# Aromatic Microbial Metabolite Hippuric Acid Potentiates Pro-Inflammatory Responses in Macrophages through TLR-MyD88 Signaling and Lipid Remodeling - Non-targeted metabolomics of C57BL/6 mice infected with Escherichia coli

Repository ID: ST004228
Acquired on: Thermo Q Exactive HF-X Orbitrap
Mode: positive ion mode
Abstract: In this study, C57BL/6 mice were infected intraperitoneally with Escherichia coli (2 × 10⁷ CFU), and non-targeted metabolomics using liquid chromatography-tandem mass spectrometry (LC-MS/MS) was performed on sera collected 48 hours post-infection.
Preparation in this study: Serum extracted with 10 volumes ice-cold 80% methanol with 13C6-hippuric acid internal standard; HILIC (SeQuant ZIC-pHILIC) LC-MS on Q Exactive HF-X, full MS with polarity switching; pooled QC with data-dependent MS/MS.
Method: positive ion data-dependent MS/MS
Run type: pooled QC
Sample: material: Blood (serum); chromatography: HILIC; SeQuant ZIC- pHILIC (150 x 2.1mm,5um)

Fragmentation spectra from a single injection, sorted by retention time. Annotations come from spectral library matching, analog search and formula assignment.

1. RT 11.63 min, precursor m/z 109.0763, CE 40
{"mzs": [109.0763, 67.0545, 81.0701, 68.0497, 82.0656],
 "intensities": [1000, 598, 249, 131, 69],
 "annotation": ["C6H9N2+ (precursor)", "C5H7+", "", "C4H6N+", "C5H8N+"]}
Interpretation: The ion is C6H9N2+. Class: Diazines. Possibly formed in the source. (p = 1.00)

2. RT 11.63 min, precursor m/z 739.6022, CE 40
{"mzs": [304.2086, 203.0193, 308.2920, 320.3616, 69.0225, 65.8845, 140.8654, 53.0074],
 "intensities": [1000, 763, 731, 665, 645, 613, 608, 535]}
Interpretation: No annotation.

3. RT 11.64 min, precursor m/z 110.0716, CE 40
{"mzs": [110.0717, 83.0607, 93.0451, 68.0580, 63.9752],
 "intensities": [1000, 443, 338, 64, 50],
 "annotation": ["C5H8N3+ (precursor)", "C4H7N2+", "C5H5N2+", "", ""]}
Interpretation: The ion is C5H8N3+. Possibly formed in the source. (p = 1.00)

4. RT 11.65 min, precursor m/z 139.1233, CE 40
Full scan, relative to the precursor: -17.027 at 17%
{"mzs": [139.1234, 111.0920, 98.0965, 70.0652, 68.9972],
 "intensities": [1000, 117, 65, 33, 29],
 "annotation": ["C8H15N2+ (precursor)", "C6H11N2+", "C6H12N+", "C4H8N+", ""]}
Interpretation: The ion is C8H15N2+. (p = 1.00)

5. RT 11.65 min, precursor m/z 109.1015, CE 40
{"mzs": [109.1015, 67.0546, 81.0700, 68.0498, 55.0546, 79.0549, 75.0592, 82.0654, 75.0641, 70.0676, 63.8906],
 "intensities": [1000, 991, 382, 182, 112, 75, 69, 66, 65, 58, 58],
 "annotation": ["C8H13+ (precursor)", "C5H7+", "C6H9+", "", "C4H7+", "C6H7+", "", "", "", "", ""]}
Interpretation: The ion is C8H13+. (p = 1.00)

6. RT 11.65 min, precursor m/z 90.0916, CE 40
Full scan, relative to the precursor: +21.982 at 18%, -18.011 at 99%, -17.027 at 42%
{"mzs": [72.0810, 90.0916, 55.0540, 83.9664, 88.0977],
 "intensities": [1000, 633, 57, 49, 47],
 "annotation": ["C4H10N+", "C4H12NO+ (precursor)", "C4H7+", "", ""]}
Interpretation: The ion is C4H12NO+. Possibly formed in the source. (p = 1.00)

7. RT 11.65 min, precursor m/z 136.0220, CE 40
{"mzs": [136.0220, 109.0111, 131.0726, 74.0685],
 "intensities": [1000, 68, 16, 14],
 "annotation": ["C7H6NS+ (precursor)", "C6H5S+", "", ""]}
Interpretation: The ion is C7H6NS+. (p = 0.92)

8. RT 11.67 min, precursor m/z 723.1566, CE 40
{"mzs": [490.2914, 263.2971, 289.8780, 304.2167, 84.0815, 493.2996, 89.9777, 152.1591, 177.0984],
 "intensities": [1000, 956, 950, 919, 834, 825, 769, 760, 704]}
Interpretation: No confident match or formula.

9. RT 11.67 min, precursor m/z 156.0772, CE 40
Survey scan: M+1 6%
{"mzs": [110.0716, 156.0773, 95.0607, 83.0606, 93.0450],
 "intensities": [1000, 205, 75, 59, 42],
 "annotation": ["C5H8N3+ histidine immonium", "C6H10N3O2+ (precursor)", "C5H7N2+", "C4H7N2+ from *Cc1cnc[nH]1", "C5H5N2+"]}
Interpretation: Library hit: histidine; C6H9N3O2; [M+H]+; NC(Cc1cnc[nH]1)C(=O)O. (Carboxylic acids and derivatives)

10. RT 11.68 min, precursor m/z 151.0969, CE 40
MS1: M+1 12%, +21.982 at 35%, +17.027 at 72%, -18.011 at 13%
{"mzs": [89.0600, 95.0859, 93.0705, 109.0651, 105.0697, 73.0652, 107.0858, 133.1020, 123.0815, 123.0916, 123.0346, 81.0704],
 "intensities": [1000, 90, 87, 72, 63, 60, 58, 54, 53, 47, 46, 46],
 "annotation": ["C4H9O2+", "", "", "", "", "C4H9O+", "", "", "", "", "", ""]}
Interpretation: Ion C6H15O4+, likely [M+H]+ of C6H14O4; structure open. Class: Organooxygen compounds. (p = 0.99).
Ranked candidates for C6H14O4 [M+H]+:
- 0.51 Triethylene glycol, OCCOCCOCCO
- 0.49 not listed

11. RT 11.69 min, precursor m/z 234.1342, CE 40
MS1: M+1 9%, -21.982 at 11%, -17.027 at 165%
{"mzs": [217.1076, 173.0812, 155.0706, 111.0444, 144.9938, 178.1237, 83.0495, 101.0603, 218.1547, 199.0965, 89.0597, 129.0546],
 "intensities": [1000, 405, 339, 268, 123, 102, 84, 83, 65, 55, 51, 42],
 "annotation": ["C10H17O5+", "C8H13O4+", "C8H11O3+", "C6H7O2+", "", "", "C5H7O+", "C5H9O2+", "", "C10H15O4+", "C4H9O2+", "C6H9O3+"]}
Interpretation: The ion is C10H20NO5+. (p = 1.00)

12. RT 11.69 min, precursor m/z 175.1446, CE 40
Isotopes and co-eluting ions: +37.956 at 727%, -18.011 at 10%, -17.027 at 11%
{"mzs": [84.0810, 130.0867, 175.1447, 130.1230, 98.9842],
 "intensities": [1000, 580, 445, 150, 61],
 "annotation": ["C5H10N+", "C6H12NO2+", "C8H19N2O2+ (precursor)", "C7H16NO+", ""]}
Interpretation: Ion C8H19N2O2+, likely [M+H]+ of C8H18N2O2; structure open. Class: Carboxylic acids and derivatives. (p = 0.80).
Ranked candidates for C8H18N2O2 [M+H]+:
- 0.38 N6,N6-Dimethyllysine, CN(C)CCCCC(N)C(=O)O
- 0.05 2-amino-6-(ethylamino)hexanoic acid, CCNCCCCC(N)C(=O)O
- 0.57 not listed

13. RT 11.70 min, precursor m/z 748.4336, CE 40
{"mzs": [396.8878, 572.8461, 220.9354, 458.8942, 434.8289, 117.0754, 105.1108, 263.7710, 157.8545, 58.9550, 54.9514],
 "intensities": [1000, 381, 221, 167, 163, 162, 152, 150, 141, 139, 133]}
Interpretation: No confident match or formula.

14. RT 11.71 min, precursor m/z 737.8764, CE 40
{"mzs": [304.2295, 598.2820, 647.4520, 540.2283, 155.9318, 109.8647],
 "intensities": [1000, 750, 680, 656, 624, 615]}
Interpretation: No annotation.

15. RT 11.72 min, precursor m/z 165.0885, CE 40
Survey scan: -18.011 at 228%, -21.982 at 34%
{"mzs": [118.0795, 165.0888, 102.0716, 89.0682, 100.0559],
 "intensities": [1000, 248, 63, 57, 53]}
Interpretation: Not annotated.

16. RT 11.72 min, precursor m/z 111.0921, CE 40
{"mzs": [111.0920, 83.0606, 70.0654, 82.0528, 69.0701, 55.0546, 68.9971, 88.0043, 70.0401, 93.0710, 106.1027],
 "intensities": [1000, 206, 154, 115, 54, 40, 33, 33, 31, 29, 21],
 "annotation": ["C6H11N2+ (precursor)", "C4H7N2+", "C4H8N+", "", "C5H9+", "C4H7+", "", "", "", "", ""]}
Interpretation: The ion is C6H11N2+. (p = 1.00)

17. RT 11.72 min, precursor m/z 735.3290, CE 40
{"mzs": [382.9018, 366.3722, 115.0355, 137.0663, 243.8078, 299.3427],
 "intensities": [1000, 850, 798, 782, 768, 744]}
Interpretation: Unassigned.

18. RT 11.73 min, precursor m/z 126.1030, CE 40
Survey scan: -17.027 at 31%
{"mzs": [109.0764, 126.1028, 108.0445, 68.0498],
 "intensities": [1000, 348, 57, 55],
 "annotation": ["C6H9N2+", "C6H12N3+ (precursor)", "", "C4H6N+"]}
Interpretation: The ion is C6H12N3+. Class: Organonitrogen compounds. (p = 1.00)

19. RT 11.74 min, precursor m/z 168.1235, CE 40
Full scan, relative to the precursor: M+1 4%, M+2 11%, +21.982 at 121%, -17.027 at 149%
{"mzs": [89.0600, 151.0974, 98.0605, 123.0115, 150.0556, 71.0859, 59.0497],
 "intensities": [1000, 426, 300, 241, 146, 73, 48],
 "annotation": ["C4H9O2+", "C6H15O4+", "", "", "", "C5H11+", "C3H7O+"]}
Interpretation: The ion is C6H18NO4+. Class: Organooxygen compounds. (p = 1.00)

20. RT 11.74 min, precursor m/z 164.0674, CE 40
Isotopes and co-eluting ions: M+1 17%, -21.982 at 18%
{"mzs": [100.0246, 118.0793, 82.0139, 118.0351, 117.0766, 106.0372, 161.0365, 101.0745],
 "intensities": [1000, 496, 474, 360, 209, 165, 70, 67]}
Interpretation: Not annotated.

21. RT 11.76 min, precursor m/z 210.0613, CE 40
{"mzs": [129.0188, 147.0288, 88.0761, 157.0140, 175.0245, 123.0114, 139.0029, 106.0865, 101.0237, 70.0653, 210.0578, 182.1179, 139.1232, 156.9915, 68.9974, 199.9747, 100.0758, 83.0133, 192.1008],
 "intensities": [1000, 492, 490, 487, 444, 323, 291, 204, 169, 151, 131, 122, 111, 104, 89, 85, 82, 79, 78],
 "annotation": ["C5H5O4+", "C5H7O5+", "", "C6H5O5+", "C6H7O6+", "", "", "", "C4H5O3+", "", "", "", "", "", "C3HO2+", "", "", "C4H3O2+", ""]}
Interpretation: The ion is C6H12NO7+. Class: Carboxylic acids and derivatives. (p = 1.00)

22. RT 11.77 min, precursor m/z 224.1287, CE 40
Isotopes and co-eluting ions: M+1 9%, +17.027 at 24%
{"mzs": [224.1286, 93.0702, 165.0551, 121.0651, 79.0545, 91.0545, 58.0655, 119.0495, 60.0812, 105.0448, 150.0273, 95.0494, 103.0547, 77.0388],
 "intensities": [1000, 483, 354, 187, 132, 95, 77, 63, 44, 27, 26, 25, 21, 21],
 "annotation": ["C12H18NO3+ (precursor)", "C7H9+", "C9H9O3+", "C8H9O+", "C6H7+", "C7H7+", "C3H8N+", "C8H7O+", "C3H10N+", "", "", "C6H7O+", "C8H7+", "C6H5+"]}
Interpretation: The ion is C12H18NO3+. (p = 1.00).
Ranked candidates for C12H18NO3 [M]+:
- 0.10 tyrosine betaine, C[N+](C)(C)C(Cc1ccc(O)cc1)C(=O)O
- 0.05 C[N+](C)(C)CC(OC(=O)O)c1ccccc1 (in silico)
- 0.85 not listed
